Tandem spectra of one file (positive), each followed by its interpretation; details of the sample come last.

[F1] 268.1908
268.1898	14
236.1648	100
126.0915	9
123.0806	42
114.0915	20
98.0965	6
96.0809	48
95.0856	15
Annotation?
Composition C15H26NO3+; not identified further. It comes off at 540 s.
Fragment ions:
  m/z 95.0856 C7H11+ (C8H15NO3 lost)
  m/z 96.0809 C6H10N+ (C9H16O3 lost)
  m/z 98.0965 C6H12N+ (C9H14O3 lost)
  m/z 114.0915 C6H12NO+ (C9H14O2 lost)
  m/z 126.0915 C7H12NO+ (C8H14O2 lost)
  m/z 236.1648 C14H22NO2+ (CH4O lost)
  m/z 268.1898 precursor

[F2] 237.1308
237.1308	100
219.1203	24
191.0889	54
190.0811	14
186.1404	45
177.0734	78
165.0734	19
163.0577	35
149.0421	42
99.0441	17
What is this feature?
Composition C14H21OS+; not identified further. It comes off at 541 s.
Fragment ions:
  m/z 149.0421 C9H9S+ (C5H12O lost)
  m/z 163.0577 C10H11S+ (C4H10O lost)
  m/z 165.0734 C10H13S+ (C4H8O lost)
  m/z 177.0734 C11H13S+ (C3H8O lost)
  m/z 186.1404 C14H18+•
  m/z 190.0811 C12H14S+•
  m/z 191.0889 C12H15S+ (C2H6O lost)
  m/z 219.1203 C14H19S+ (H2O lost)
  m/z 237.1308 precursor

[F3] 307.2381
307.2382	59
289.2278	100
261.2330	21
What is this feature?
Composition C18H31N2O2+; not identified further. It comes off at 542 s.
Fragment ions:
  m/z 261.2330 C17H29N2+ (CH2O2 lost)
  m/z 289.2278 C18H29N2O+ (H2O lost)
  m/z 307.2382 precursor

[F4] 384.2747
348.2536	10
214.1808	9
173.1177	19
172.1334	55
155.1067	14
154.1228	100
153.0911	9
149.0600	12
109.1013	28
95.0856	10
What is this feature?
Ion C21H38NO5+, likely [M+H]+ of C21H37NO5; structure open. It comes off at 542 s.
Fragment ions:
  m/z 95.0856 C7H11+
  m/z 109.1013 C8H13+
  m/z 149.0600 C9H9O2+
  m/z 153.0911 C9H13O2+
  m/z 154.1228 C9H16NO+
  m/z 155.1067 C9H15O2+
  m/z 172.1334 C9H18NO2+
  m/z 173.1177 C9H17O3+
  m/z 214.1808 C12H24NO2+ (C9H14O3 lost)
  m/z 348.2536 C21H34NO3+ (2 H2O lost)
Structure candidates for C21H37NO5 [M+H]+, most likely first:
  O=C(O)CCCCCCCCCCC(=O)NCC1(CC(=O)O)CCCCC1 (in silico) 19%
  other 81%

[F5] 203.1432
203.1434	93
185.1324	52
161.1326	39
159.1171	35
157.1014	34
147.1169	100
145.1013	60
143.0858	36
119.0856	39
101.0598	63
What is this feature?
Composition C14H19O+; not identified further. It comes off at 542 s.
Fragment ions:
  m/z 119.0856 C9H11+ (C5H8O lost)
  m/z 143.0858 C11H11+ (C3H8O lost)
  m/z 145.1013 C11H13+ (C3H6O lost)
  m/z 147.1169 C11H15+ (C3H4O lost)
  m/z 157.1014 C12H13+ (C2H6O lost)
  m/z 159.1171 C12H15+ (C2H4O lost)
  m/z 161.1326 C12H17+ (C2H2O lost)
  m/z 185.1324 C14H17+ (H2O lost)
  m/z 203.1434 precursor

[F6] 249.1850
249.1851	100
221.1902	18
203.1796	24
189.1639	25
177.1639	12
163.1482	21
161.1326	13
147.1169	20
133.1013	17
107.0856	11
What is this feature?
Composition C16H25O2+; not identified further. It comes off at 545 s.
Fragment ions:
  m/z 107.0856 C8H11+ (C8H14O2 lost)
  m/z 133.1013 C10H13+ (C6H12O2 lost)
  m/z 147.1169 C11H15+ (C5H10O2 lost)
  m/z 161.1326 C12H17+ (C4H8O2 lost)
  m/z 163.1482 C12H19+ (C4H6O2 lost)
  m/z 177.1639 C13H21+ (C3H4O2 lost)
  m/z 189.1639 C14H21+ (C2H4O2 lost)
  m/z 203.1796 C15H23+ (CH2O2 lost)
  m/z 221.1902 C15H25O+ (CO lost)
  m/z 249.1851 precursor

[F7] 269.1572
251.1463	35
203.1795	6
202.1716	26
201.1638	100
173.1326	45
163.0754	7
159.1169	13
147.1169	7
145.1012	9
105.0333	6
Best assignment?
Ion formula probably C15H25O2S+. It comes off at 546 s.
Fragment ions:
  m/z 105.0333 C7H5O+ (C8H20OS lost)
  m/z 145.1012 C11H13+ (C4H12O2S lost)
  m/z 147.1169 C11H15+ (C4H10O2S lost)
  m/z 159.1169 C12H15+ (C3H10O2S lost)
  m/z 163.0754 C10H11O2+ (C5H14S lost)
  m/z 173.1326 C13H17+ (C2H8O2S lost)
  m/z 201.1638 C15H21+ (H4O2S lost)
  m/z 202.1716 C15H22+•
  m/z 203.1795 C15H23+ (H2O2S lost)
  m/z 251.1463 C15H23OS+ (H2O lost)

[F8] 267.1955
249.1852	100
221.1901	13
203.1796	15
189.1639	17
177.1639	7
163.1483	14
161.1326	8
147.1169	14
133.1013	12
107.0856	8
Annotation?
Ion C16H27O3+, likely [M+H]+ of C16H26O3; structure open. It comes off at 547 s.
Fragment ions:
  m/z 107.0856 C8H11+ (C8H16O3 lost)
  m/z 133.1013 C10H13+ (C6H14O3 lost)
  m/z 147.1169 C11H15+ (C5H12O3 lost)
  m/z 161.1326 C12H17+ (C4H10O3 lost)
  m/z 163.1483 C12H19+ (C4H8O3 lost)
  m/z 177.1639 C13H21+ (C3H6O3 lost)
  m/z 189.1639 C14H21+ (C2H6O3 lost)
  m/z 203.1796 C15H23+ (CH2O2 + H2O lost)
  m/z 221.1901 C15H25O+ (CH2O2 lost)
  m/z 249.1852 C16H25O2+ (H2O lost)

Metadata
Source given for the study: environmental samples
Instrument: Q Exactive
Study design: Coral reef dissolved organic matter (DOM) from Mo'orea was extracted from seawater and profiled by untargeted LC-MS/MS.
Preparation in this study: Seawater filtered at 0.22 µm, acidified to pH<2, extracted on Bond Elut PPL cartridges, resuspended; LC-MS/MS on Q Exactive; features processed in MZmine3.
Method: Q Exactive LC-MS/MS, PPL extract
Setting: coral reef, Mo'orea
Material: seawater DOM (PPL extract)
Study: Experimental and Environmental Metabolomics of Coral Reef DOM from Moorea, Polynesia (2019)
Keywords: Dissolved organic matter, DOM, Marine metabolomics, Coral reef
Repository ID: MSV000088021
